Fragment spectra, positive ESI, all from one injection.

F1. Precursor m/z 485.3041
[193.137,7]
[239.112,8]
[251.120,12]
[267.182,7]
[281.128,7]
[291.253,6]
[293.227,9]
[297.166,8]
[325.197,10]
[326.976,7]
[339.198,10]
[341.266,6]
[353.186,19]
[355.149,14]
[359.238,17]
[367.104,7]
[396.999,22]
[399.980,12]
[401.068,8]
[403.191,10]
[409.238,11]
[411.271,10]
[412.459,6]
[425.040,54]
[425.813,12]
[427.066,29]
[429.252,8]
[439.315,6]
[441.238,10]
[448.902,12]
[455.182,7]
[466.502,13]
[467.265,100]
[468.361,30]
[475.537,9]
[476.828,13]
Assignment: Not annotated. RT 923 s.

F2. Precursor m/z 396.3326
[117.092,3]
[133.086,100] C6H13O3+
[141.164,4]
[151.097,10] C6H15O4+
[156.076,2]
[165.032,8]
[166.035,3]
[177.113,21] C8H17O4+
[185.190,3]
[195.123,7] C8H19O5+
[229.217,6]
[239.150,41] C10H23O6+ loss of C10H23N
[273.243,2]
[318.211,28]
[335.280,3]
[336.223,6]
[337.207,4]
[340.043,4]
[378.233,47]
[379.306,18] C20H43O6+ loss of NH3
Assignment: C20H46NO6+; most likely C20H42O6 as [M+NH4]+. No structure assigned. (p = 0.95). RT 370 s.
Structure candidates for C20H42O6 [M+NH4]+, most likely first: 46% 2-[2-[2-[2-(2-decoxyethoxy)ethoxy]ethoxy]ethoxy]ethanol, CCCCCCCCCCOCCOCCOCCOCCOCCO; 5% CCCCCC(C)CCCOCCOCCOCCOCCOCCO; 5% CCCCCCC(C)CCOCCOCCOCCOCCOCCO; 4% CC(C)CCCCCCCOCCOCCOCCOCCOCCO; 3% CCCCCCCC(C)COCCOCCOCCOCCOCCO; 37% something else

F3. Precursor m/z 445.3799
[95.086,6] C7H11+
[97.101,7] C7H13+
[109.101,8] C8H13+
[122.097,100] C8H12N+
[123.117,5] C9H15+
[137.133,6] C10H17+
[145.084,2]
[151.149,5] C11H19+
[156.139,8] C9H18NO+
[174.149,45] C9H20NO2+
[175.154,4]
[179.118,53] C10H15N2O+
[249.258,10] C18H33+ loss of C10H16N2O2
[267.269,74] C18H35O+ loss of C10H14N2O
[296.296,38] C19H38NO+ loss of C9H11NO
[311.296,22] C20H39O2+ loss of C8H10N2
[312.299,5]
[324.291,24] C20H38NO2+ loss of C8H11N
[341.020,2]
[426.396,2]
Assignment: C28H49N2O2+; most likely C28H48N2O2 as [M+H]+. No structure assigned. Likely class: Carboxylic acids and derivatives. (p = 0.84). RT 765 s.

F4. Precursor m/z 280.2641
[95.086,12] C7H11+ loss of C11H23NO
[97.101,5] C7H13+ loss of C11H21NO
[100.076,3]
[107.086,3]
[109.101,13] C8H13+ loss of C10H21NO
[111.117,3]
[114.092,7] C6H12NO+ loss of C12H22
[119.086,3]
[121.101,6] C9H13+ loss of C9H21NO
[123.117,9] C9H15+ loss of C9H19NO
[128.107,7] C7H14NO+ loss of C11H20
[133.102,7] C10H13+ loss of C8H21NO
[135.117,9] C10H15+ loss of C8H19NO
[137.133,7] C10H17+ loss of C8H17NO
[139.112,3]
[142.123,6] C8H16NO+ loss of C10H18
[147.117,8] C11H15+ loss of C7H19NO
[149.133,9] C11H17+ loss of C7H17NO
[151.112,3]
[151.149,7] C11H19+ loss of C7H15NO
[156.139,5] C9H18NO+ loss of C9H16
[161.133,7]
[163.149,8] C12H19+ loss of C6H15NO
[165.164,9] C12H21+ loss of C6H13NO
[167.144,3]
[170.154,5] C10H20NO+ loss of C8H14
[175.149,7]
[179.180,8] C13H23+ loss of C5H11NO
[181.160,3]
[184.170,5] C11H22NO+ loss of C7H12
[189.164,5]
[198.186,4] C12H24NO+ loss of C6H10
[221.227,3]
[245.227,63] C18H29+ loss of H2O + NH3
[263.238,88] C18H31O+ loss of NH3
[280.264,100] precursor
Assignment: Composition C18H34NO+; not identified further. (p = 1.00). RT 521 s.

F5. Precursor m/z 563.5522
[95.086,7] C7H11+
[97.065,2]
[97.101,12] C7H13+
[100.076,4] C5H10NO+
[107.086,2]
[109.101,7] C8H13+
[111.117,9] C8H15+
[114.092,7] C6H12NO+
[121.101,5] C9H13+
[123.117,3]
[125.096,5] C8H13O+
[125.132,3]
[128.108,7] C7H14NO+
[133.086,9]
[135.117,12] C10H15+
[142.123,7] C8H16NO+
[149.133,7] C11H17+
[151.148,4]
[156.139,5] C9H18NO+
[163.149,6] C12H19+
[170.155,4]
[177.113,3]
[177.164,7] C13H21+
[184.170,4]
[198.186,3]
[212.203,2]
[247.243,30] C18H31+
[256.016,63]
[257.020,3]
[264.269,12] C18H34N+
[265.254,35] C18H33O+
[282.280,100] C18H36NO+
[308.014,3]
[308.259,3]
[325.039,9]
[478.213,2]
Assignment: Composition C36H71N2O2+; not identified further. Likely class: Fatty Acyls. (p = 1.00). RT 565 s.

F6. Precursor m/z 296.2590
[93.070,11] C7H9+
[95.086,29] C7H11+
[97.101,8] C7H13+ loss of C11H21NO2
[107.086,19] C8H11+ loss of C10H23NO2
[109.101,30] C8H13+ loss of C10H21NO2
[119.086,8] C9H11+ loss of C9H23NO2
[121.102,40] C9H13+ loss of C9H21NO2
[123.117,14] C9H15+ loss of C9H19NO2
[127.112,37] C8H15O+ loss of C10H19NO
[133.102,5] C10H13+ loss of C8H21NO2
[135.117,55] C10H15+ loss of C8H19NO2
[137.097,6] C9H13O+ loss of C9H21NO
[137.133,16] C10H17+ loss of C8H17NO2
[139.076,12] C8H11O2+ loss of C10H23N
[147.117,6] C11H15+ loss of C7H19NO2
[149.133,29] C11H17+ loss of C7H17NO2
[151.149,12] C11H19+ loss of C7H15NO2
[153.092,6] C9H13O2+ loss of C9H21N
[153.128,11] C10H17O+ loss of C8H17NO
[156.103,7] C8H14NO2+ loss of C10H20
[159.117,5] C12H15+ loss of C6H19NO2
[161.133,6] C12H17+ loss of C6H17NO2
[163.113,5]
[163.149,10] C12H19+ loss of C6H15NO2
[167.107,5] C10H15O2+ loss of C8H19N
[167.144,34] C11H19O+ loss of C7H15NO
[169.123,20] C10H17O2+ loss of C8H17N
[173.133,6]
[177.165,8] C13H21+ loss of C5H13NO2
[195.175,6] C13H23O+ loss of C5H11NO
[233.227,100] C17H29+ loss of CH5NO2
[243.212,31] C18H27+ loss of 2 H2O + NH3
[251.238,6] C17H31O+ loss of CH3NO
[261.222,62] C18H29O+ loss of H2O + NH3
[279.233,96] C18H31O2+ loss of NH3
[296.259,32] precursor
Assignment: Composition C18H34NO2+; not identified further. (p = 1.00). RT 372 s.

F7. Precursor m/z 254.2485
[93.070,1]
[95.086,5] C7H11+ loss of C9H21NO
[97.065,3] C6H9O+ loss of C10H23N
[97.101,10] C7H13+ loss of C9H19NO
[100.076,5] C5H10NO+ loss of C11H22
[107.086,3] C8H11+ loss of C8H21NO
[109.101,5] C8H13+ loss of C8H19NO
[111.081,5] C7H11O+ loss of C9H21N
[111.117,5] C8H15+ loss of C8H17NO
[114.092,9] C6H12NO+ loss of C10H20
[121.102,6] C9H13+ loss of C7H19NO
[123.117,5] C9H15+ loss of C7H17NO
[125.096,4] C8H13O+ loss of C8H19N
[125.133,2] C9H17+ loss of C7H15NO
[127.112,1]
[128.107,7] C7H14NO+ loss of C9H18
[135.117,10] C10H15+ loss of C6H17NO
[137.133,4] C10H17+ loss of C6H15NO
[139.112,4] C9H15O+ loss of C7H17N
[142.123,6] C8H16NO+ loss of C8H16
[149.133,9]
[151.148,1]
[153.128,3] C10H17O+ loss of C6H15N
[156.139,4] C9H18NO+ loss of C7H14
[163.149,7]
[167.144,2] C11H19O+ loss of C5H13N
[170.155,4] C10H20NO+ loss of C6H12
[177.164,2] C13H21+ loss of C3H11NO
[181.159,2] C12H21O+ loss of C4H11N
[184.170,3] C11H22NO+ loss of C5H10
[198.186,3] C12H24NO+ loss of C4H8
[212.201,1]
[212.238,1]
[219.212,36] C16H27+ loss of H2O + NH3
[237.222,29] C16H29O+ loss of NH3
[254.249,100] precursor
Assignment: C16H32NO+; most likely C16H31NO as [M+H]+. No structure assigned. (p = 0.91). RT 464 s.

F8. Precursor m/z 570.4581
[133.086,100] C6H13O3+
[177.113,30] C8H17O4+
[221.139,3]
[283.176,4]
[327.202,5] C14H31O8+
[371.229,17] C16H35O9+ loss of C13H29N
Assignment: C29H64NO9+; most likely C29H60O9 as [M+NH4]+. No structure assigned. (p = 0.92). RT 451 s.
Structure candidates for C29H60O9 [M+NH4]+, most likely first: 27% CCCCCCCCCCCC(C)OCCOCCOCCOCCOCCOCCOCCOCCO; 18% CCCCCCCCCCCCCOCCOCCOCCOCCOCCOCCOCCOCCO; 55% something else

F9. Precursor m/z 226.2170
[93.070,1]
[95.086,3] C7H11+ loss of C7H17NO
[97.065,1] C6H9O+ loss of C8H19N
[97.101,3] C7H13+ loss of C7H15NO
[100.076,2] C5H10NO+ loss of C9H18
[100.112,3] C6H14N+ loss of C8H14O
[107.086,1] C8H11+ loss of C6H17NO
[109.101,3] C8H13+ loss of C6H15NO
[111.081,2] C7H11O+ loss of C7H17N
[111.117,3] C8H15+ loss of C6H13NO
[114.092,4] C6H12NO+ loss of C8H16
[121.102,3] C9H13+ loss of C5H15NO
[123.117,2] C9H15+ loss of C5H13NO
[125.096,2] C8H13O+ loss of C6H15N
[125.133,1] C9H17+ loss of C5H11NO
[128.107,3] C7H14NO+ loss of C7H14
[135.117,5]
[137.133,1]
[139.112,2] C9H15O+ loss of C5H13N
[141.128,1] C9H17O+ loss of C5H11N
[142.123,2] C8H16NO+ loss of C6H12
[149.133,2] C11H17+ loss of C3H11NO
[153.128,1] C10H17O+ loss of C4H11N
[156.139,2] C9H18NO+ loss of C5H10
[167.154,1]
[167.180,1]
[170.155,1] C10H20NO+ loss of C4H8
[184.171,1]
[184.206,1]
[191.180,18] C14H23+ loss of H2O + NH3
[209.191,14] C14H25O+ loss of NH3
[226.217,100] precursor
Assignment: Composition C14H28NO+; not identified further. Likely class: Fatty Acyls. (p = 0.92). RT 391 s.

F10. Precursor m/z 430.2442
[115.039,3]
[123.117,18] C9H15+
[159.066,5] C7H11O4+
[176.092,6] C7H14NO4+
[216.124,100] C10H18NO4+
[242.140,5] C12H20NO4+ loss of C9H16O4
[298.202,2]
[430.245,33] precursor
Assignment: Composition C21H36NO8+; not identified further. Likely class: Carboxylic acids and derivatives. (p = 0.99). RT 229 s.

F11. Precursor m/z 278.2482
[93.070,3]
[95.086,13] C7H11+ loss of C11H21NO
[107.086,4] C8H11+ loss of C10H21NO
[109.101,15] C8H13+ loss of C10H19NO
[114.092,3]
[121.102,8] C9H13+ loss of C9H19NO
[123.117,15] C9H15+ loss of C9H17NO
[128.107,4] C7H14NO+ loss of C11H18
[131.086,3]
[133.101,4] C10H13+ loss of C8H19NO
[135.117,10] C10H15+ loss of C8H17NO
[137.133,10] C10H17+ loss of C8H15NO
[142.123,4] C8H16NO+ loss of C10H16
[145.102,5] C11H13+ loss of C7H19NO
[147.117,6] C11H15+ loss of C7H17NO
[149.133,13] C11H17+ loss of C7H15NO
[151.148,7] C11H19+ loss of C7H13NO
[156.139,4]
[159.117,5]
[161.133,6] C12H17+ loss of C6H15NO
[163.113,3]
[163.149,16] C12H19+ loss of C6H13NO
[165.128,3]
[168.138,3]
[170.154,3]
[173.133,7]
[177.128,3]
[177.164,11] C13H21+ loss of C5H11NO
[182.154,3]
[187.149,6]
[191.143,3]
[219.212,4] C16H27+ loss of C2H5NO
[233.227,6] C17H29+ loss of CH3NO
[243.211,42] C18H27+ loss of H2O + NH3
[261.222,95] C18H29O+ loss of NH3
[278.248,100] precursor
Assignment: Composition C18H32NO+; not identified further. (p = 0.98). RT 303 s.

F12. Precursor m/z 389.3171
[95.086,8] C7H11+
[97.101,5] C7H13+
[109.101,9] C8H13+
[111.117,7] C8H15+
[122.097,100] C8H12N+
[123.117,7] C9H15+
[137.133,6] C10H17+
[162.092,2]
[179.119,61] C10H15N2O+
[193.196,5] C14H25+ loss of C10H16N2O2
[211.206,93] C14H27O+ loss of C10H14N2O
[240.233,49] C15H30NO+ loss of C9H11NO
[268.228,42] C16H30NO2+ loss of C8H11N
Assignment: C24H41N2O2+; most likely C24H40N2O2 as [M+H]+. No structure assigned. (p = 0.97). RT 516 s.

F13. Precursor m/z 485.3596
[102.092,11] C5H12NO+
[128.107,1] C7H14NO+
[184.170,13] C11H22NO+
[302.197,7] C15H28NO5+ loss of C11H21NO
[385.271,3] C20H37N2O5+ loss of C6H12O
[485.360,100] precursor
Assignment: C26H49N2O6+; most likely C26H48N2O6 as [M+H]+. No structure assigned. (p = 0.99). RT 202 s.
Structure candidates for C26H48N2O6 [M+H]+, most likely first: 49% CC1(C)CC(OC(=O)CCC(=O)OC2CC(C)(C)N(CCO)C(C)(C)C2)CC(C)(C)N1CCO; 5% CCON1C(C)(C)CC(OC(=O)CCC(=O)OC2CC(C)(C)N(OCC)C(C)(C)C2)CC1(C)C; 46% something else

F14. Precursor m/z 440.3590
[117.091,5] C6H13O2+
[133.086,100] C6H13O3+
[141.164,5] C10H21+
[177.113,31] C8H17O4+
[195.123,4] C8H19O5+
[229.216,11] C14H29O2+
[239.149,4] C10H23O6+
[273.245,2]
[283.176,19] C12H27O7+ loss of C10H23N
[379.307,2]
[380.249,10]
[381.255,2]
[423.333,10] C22H47O7+ loss of NH3
Assignment: C22H50NO7+; most likely C22H46O7 as [M+NH4]+. No structure assigned. (p = 0.99). RT 368 s.
Structure candidates for C22H46O7 [M+NH4]+, most likely first: 48% CCCCCCCCCCOCCOCCOCCOCCOCCOCCO; 5% CC(C)CCCCCCCOCCOCCOCCOCCOCCOCCO; 47% something else

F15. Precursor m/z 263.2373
[93.070,1] C7H9+ loss of C11H22O
[95.086,10] C7H11+ loss of C11H20O
[97.065,1]
[97.101,1] C7H13+ loss of C11H18O
[99.081,1] C6H11O+ loss of C12H20
[105.070,1] C8H9+ loss of C10H22O
[107.086,2] C8H11+ loss of C10H20O
[109.101,10] C8H13+ loss of C10H18O
[111.081,1] C7H11O+ loss of C11H20
[113.096,1] C7H13O+ loss of C11H18
[119.086,1] C9H11+ loss of C9H20O
[121.102,3] C9H13+ loss of C9H18O
[123.117,8] C9H15+ loss of C9H16O
[127.112,1]
[133.102,3] C10H13+ loss of C8H18O
[135.117,3] C10H15+ loss of C8H16O
[137.133,4] C10H17+ loss of C8H14O
[147.117,3] C11H15+ loss of C7H16O
[149.133,4] C11H17+ loss of C7H14O
[151.112,1]
[151.149,3] C11H19+ loss of C7H12O
[161.133,3] C12H17+ loss of C6H14O
[163.149,3] C12H19+ loss of C6H12O
[165.164,4] C12H21+ loss of C6H10O
[175.149,3] C13H19+ loss of C5H12O
[177.164,1] C13H21+ loss of C5H10O
[179.180,1] C13H23+ loss of C5H8O
[181.159,1] C12H21O+ loss of C6H10
[189.165,2] C14H21+ loss of C4H10O
[193.160,1]
[203.181,1]
[205.196,1]
[207.176,1] C14H23O+ loss of C4H8
[221.192,1]
[245.227,19] C18H29+ loss of H2O
[263.238,100] precursor
Assignment: Composition C18H31O+; not identified further. Likely class: Fatty Acyls. (p = 1.00). RT 497 s.

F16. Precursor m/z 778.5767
[91.054,8] C7H7+
[93.069,8] C7H9+
[95.085,9] C7H11+
[97.101,4] C7H13+
[98.985,3]
[99.116,5] C7H15+
[105.070,5] C8H9+
[107.086,6] C8H11+
[109.102,4]
[113.133,4] C8H17+
[117.071,4]
[119.086,7] C9H11+
[121.102,4]
[122.112,3]
[131.087,6] C10H11+
[133.101,8] C10H13+
[135.117,3]
[145.101,6] C11H13+
[147.117,4] C11H15+
[159.117,4]
[161.132,4]
[169.102,4]
[184.074,8] C5H15NO4P+
[234.011,3]
[311.293,4]
[348.204,3]
[354.280,42] C24H36NO+
[369.281,6] C25H37O2+
[387.287,7]
[389.309,7]
[425.305,4]
[425.374,3]
[524.430,3]
[603.265,3]
[637.557,100] C43H73O3+ loss of C2H8NO4P
[680.582,4]
Assignment: Composition C45H81NO7P+; not identified further. (p = 1.00). RT 1296 s.

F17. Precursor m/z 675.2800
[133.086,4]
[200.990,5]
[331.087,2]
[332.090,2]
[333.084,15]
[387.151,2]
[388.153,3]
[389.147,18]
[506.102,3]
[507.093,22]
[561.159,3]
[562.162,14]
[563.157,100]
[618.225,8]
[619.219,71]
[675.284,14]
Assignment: No confident match or formula. RT 412 s.

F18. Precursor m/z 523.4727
[95.086,56] C7H11+
[97.101,15] C7H13+
[109.101,39] C8H13+
[111.117,11] C8H15+
[123.117,23] C9H15+
[125.133,2]
[137.133,12] C10H17+
[151.148,4] C11H19+
[165.164,2]
[183.175,1]
[193.196,4] C14H25+
[211.206,20] C14H27O+
[221.227,3] C16H29+
[239.238,13] C16H31O+
[523.473,100] precursor
Assignment: Composition C33H63O4+; not identified further. Likely class: Glycerolipids. (p = 0.96). RT 1308 s.

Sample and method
Mass spectrometer: LTQ Velos ETD
Run type: pooled QC
Method: LC-MS/MS lipidomics, positive mode
Data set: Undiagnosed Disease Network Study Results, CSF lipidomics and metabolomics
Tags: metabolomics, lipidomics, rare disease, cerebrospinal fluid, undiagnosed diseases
